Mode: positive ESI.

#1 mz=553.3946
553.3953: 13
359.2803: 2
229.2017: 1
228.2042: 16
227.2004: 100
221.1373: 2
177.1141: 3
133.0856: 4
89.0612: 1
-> Ion formula C28H57O10+; adduct and structure open. (p = 0.99). RT 6.4 min.

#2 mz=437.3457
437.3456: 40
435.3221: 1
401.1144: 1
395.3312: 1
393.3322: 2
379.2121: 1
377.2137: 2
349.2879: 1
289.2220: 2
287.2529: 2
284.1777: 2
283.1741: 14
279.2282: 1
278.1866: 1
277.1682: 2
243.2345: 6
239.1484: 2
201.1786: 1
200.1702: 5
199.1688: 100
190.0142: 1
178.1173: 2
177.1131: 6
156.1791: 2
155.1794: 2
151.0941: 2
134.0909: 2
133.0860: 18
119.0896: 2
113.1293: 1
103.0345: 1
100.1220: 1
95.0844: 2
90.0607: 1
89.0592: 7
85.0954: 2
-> Peaks explained: 283.1741 C12H27O7+, 199.1688 C12H23O2+, 133.0860 C6H13O3+, 89.0592 C4H9O2+. C23H49O7+; most likely C23H48O7 as [M+H]+. No structure assigned. Likely class: Organooxygen compounds. (p = 0.96). RT 5.7 min.
Chance of each structure for C23H48O7 [M+H]+: CCCCCCCCCCCOCCOCCOCCOCCOCCOCCO (35%) | none of these (65%)

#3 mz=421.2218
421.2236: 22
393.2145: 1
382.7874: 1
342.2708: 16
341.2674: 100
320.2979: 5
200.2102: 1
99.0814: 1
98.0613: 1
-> C18H38NaO7S+; most likely C18H38O7S as [M+Na]+. No structure assigned. Likely class: Organic sulfuric acids and derivatives. (p = 0.99). RT 5.7 min.
Chance of each structure for C18H38O7S [M+Na]+: 2-[2-(2-dodecoxyethoxy)ethoxy]ethyl hydrogen sulfate, CCCCCCCCCCCCOCCOCCOCCOS(=O)(=O)O (46%) | none of these (54%)

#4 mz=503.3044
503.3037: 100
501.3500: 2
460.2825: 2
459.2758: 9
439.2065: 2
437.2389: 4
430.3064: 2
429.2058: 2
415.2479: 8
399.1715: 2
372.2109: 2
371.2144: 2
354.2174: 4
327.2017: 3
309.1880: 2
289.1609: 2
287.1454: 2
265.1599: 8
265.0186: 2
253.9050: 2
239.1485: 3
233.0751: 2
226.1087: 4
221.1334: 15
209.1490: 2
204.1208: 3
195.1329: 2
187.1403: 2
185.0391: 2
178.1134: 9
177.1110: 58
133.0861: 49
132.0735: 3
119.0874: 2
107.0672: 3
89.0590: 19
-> Assigned ions: 459.2758 C20H43O11+, 265.1599 C19H21O+, 221.1334 C17H17+, 177.1110 C8H17O4+, 133.0861 C6H13O3+, 89.0590 C4H9O2+. Ion formula C22H47O12+; adduct and structure open. Likely class: Organooxygen compounds. (p = 0.99). RT 2.6 min.

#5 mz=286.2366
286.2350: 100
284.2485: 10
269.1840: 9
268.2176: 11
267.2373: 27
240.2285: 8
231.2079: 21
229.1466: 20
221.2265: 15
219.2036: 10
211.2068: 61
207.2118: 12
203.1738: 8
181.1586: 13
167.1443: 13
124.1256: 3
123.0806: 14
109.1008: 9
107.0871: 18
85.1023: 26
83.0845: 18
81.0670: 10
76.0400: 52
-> Fragments: 211.2068 C14H27O+, 76.0400 C2H6NO2+. Gly-C14:0, CCCCCCCCCCCCCC(=O)NCC(=O)O or a close isomer (C16H31NO3, [M+H]+). Likely class: Carboxylic acids and derivatives. (p = 1.00). RT 6.2 min.
Chance of each structure for C16H31NO3 [M+H]+: Gly-C14:0, CCCCCCCCCCCCCC(=O)NCC(=O)O (43%) | none of these (57%)

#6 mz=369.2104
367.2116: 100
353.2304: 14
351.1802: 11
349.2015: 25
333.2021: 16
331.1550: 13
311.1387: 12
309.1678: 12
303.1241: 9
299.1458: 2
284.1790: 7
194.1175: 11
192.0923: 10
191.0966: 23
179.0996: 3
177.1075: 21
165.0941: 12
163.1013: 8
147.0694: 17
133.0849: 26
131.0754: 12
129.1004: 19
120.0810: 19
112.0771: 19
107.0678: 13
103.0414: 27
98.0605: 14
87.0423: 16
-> Unknown. RT 3.2 min.

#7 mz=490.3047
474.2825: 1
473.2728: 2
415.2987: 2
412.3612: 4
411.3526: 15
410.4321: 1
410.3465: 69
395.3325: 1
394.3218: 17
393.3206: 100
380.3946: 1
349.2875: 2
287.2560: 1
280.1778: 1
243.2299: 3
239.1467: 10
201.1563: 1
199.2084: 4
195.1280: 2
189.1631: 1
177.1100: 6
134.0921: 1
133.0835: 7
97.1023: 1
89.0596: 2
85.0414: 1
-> C21H48NO9S+; most likely C21H44O9S as [M+NH4]+. No structure assigned. Likely class: Organic sulfuric acids and derivatives. (p = 0.94). RT 5.6 min.
Chance of each structure for C21H44O9S [M+NH4]+: CCCCCCCCCCCOCCOCCOCCOCCOCCOS(=O)(=O)O (in silico) (17%) | none of these (83%)

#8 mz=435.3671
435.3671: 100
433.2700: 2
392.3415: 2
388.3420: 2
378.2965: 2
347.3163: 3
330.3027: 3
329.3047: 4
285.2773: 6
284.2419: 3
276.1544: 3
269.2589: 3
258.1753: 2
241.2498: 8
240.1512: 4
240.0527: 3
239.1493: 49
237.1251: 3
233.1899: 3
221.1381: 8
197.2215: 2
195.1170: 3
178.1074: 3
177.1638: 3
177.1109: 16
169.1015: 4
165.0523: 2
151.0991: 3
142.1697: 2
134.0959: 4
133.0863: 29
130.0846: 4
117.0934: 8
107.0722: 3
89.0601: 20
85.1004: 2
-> Assigned ions: 285.2773 C18H37O2+, 239.1493 C10H23O6+. C24H51O6+; most likely C24H50O6 as [M+H]+. No structure assigned. Likely class: Organooxygen compounds. (p = 0.93). RT 7.4 min.
Chance of each structure for C24H50O6 [M+H]+: CCCCCCCCCCCCCCOCCOCCOCCOCCOCCO (47%) | none of these (53%)

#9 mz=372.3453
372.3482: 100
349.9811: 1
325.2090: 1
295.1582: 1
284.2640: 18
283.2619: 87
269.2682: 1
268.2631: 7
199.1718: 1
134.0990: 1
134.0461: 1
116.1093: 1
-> Fragment formulas: 283.2619 C18H35O2+, 268.2631 C17H34NO+. Ion formula C22H46NO3+; adduct and structure open. (p = 0.98). RT 6.5 min.

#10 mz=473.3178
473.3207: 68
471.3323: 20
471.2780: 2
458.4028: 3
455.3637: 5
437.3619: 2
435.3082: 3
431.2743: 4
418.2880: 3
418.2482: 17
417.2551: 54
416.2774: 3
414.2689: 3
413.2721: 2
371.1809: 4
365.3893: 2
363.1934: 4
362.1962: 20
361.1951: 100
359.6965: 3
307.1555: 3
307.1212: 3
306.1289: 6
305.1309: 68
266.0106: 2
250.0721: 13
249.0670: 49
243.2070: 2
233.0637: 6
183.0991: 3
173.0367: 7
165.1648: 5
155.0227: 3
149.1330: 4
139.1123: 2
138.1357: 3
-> Main product ions: 361.1951 C21H30O3P+, 305.1309 C17H22O3P+. C29H46O3P+; most likely C29H45O3P as [M+H]+. No structure assigned. Likely class: Benzene and substituted derivatives. (p = 0.91). RT 8.5 min.
Chance of each structure for C29H45O3P [M+H]+: CC(C)(C)c1ccc(OP(C)(=O)Oc2ccc(C(C)(C)C)cc2C(C)(C)C)c(C(C)(C)C)c1 (25%) | bis(2,4-ditert-butylphenyl) methyl phosphite, COP(Oc1ccc(C(C)(C)C)cc1C(C)(C)C)Oc1ccc(C(C)(C)C)cc1C(C)(C)C (14%) | Cc1cc(C(C)(C)C)c(OP(O)Oc2ccc(C(C)(C)C)cc2C(C)(C)C)c(C(C)(C)C)c1 (11%) | none of these (50%)

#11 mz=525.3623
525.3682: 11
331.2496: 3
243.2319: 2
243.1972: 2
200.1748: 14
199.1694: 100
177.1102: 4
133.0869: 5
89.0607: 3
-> Peaks explained: 199.1694 C12H23O2+, 133.0869 C6H13O3+. Ion formula C26H53O10+; adduct and structure open. Likely class: Fatty Acyls. (p = 0.99). RT 5.7 min.

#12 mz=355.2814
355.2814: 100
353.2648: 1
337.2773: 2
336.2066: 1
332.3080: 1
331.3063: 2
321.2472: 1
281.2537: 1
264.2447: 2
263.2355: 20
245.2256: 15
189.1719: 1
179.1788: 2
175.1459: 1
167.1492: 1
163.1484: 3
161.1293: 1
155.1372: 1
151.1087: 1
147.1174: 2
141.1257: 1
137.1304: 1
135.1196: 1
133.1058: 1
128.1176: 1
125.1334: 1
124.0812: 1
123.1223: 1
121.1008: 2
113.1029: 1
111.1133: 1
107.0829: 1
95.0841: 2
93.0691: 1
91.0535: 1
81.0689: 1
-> Main product ions: 263.2355 C18H31O+, 245.2256 C18H29+, 163.1484 C12H19+. Ion formula C21H39O4+; adduct and structure open. (p = 1.00). RT 7.1 min.

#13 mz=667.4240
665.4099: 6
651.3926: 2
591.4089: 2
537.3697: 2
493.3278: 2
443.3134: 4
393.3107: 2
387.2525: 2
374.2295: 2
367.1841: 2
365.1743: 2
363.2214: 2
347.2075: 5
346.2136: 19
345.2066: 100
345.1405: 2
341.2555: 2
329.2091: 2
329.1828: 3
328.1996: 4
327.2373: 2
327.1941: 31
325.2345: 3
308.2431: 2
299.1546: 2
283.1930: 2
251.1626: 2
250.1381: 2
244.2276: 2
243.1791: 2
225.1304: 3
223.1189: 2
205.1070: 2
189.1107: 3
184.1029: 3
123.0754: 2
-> Ion formula C32H68NaO8S2+; adduct and structure open. This ion alone may not settle the call. (p = 0.93). RT 5.3 min.

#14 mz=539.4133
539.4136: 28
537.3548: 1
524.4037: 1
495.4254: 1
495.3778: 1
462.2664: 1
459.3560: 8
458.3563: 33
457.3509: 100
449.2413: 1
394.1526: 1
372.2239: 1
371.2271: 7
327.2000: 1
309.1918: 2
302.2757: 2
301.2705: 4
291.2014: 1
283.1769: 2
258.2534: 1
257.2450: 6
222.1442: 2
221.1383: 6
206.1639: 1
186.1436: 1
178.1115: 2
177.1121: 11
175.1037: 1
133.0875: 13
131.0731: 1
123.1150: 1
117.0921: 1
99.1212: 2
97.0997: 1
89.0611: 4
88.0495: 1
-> Main product ions: 457.3509 C26H49O6+, 371.2271 C16H35O9+, 177.1121 C8H17O4+. C28H59O9+; most likely C28H58O9 as [M+H]+. No structure assigned. Likely class: Organooxygen compounds. (p = 0.97). RT 6.7 min.
Chance of each structure for C28H58O9 [M+H]+: Octaethylene glycol monododecyl ether, CCCCCCCCCCCCOCCOCCOCCOCCOCCOCCOCCOCCO (34%) | none of these (66%)

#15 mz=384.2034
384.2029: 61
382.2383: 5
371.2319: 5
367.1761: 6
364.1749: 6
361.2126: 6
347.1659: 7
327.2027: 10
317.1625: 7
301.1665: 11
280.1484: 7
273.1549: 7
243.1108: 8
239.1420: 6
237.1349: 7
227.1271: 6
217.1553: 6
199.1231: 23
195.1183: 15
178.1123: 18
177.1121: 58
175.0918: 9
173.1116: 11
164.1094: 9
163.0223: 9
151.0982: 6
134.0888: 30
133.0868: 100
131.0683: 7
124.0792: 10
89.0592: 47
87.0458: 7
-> Not annotated. RT 3.1 min.

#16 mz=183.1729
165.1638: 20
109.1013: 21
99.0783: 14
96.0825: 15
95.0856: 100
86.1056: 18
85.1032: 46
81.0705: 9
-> Main product ions: 109.1013 C8H13+, 95.0856 C7H11+. Ion formula C12H23O+; adduct and structure open. (p = 1.00). RT 6.3 min.

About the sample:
Species: Homo sapiens
MS platform: maXis
Preparation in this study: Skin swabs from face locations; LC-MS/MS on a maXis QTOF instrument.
Treatment: Colgate facial cleanser
Time: day 14, 4 hours after use
Material: facial skin swab
Dataset: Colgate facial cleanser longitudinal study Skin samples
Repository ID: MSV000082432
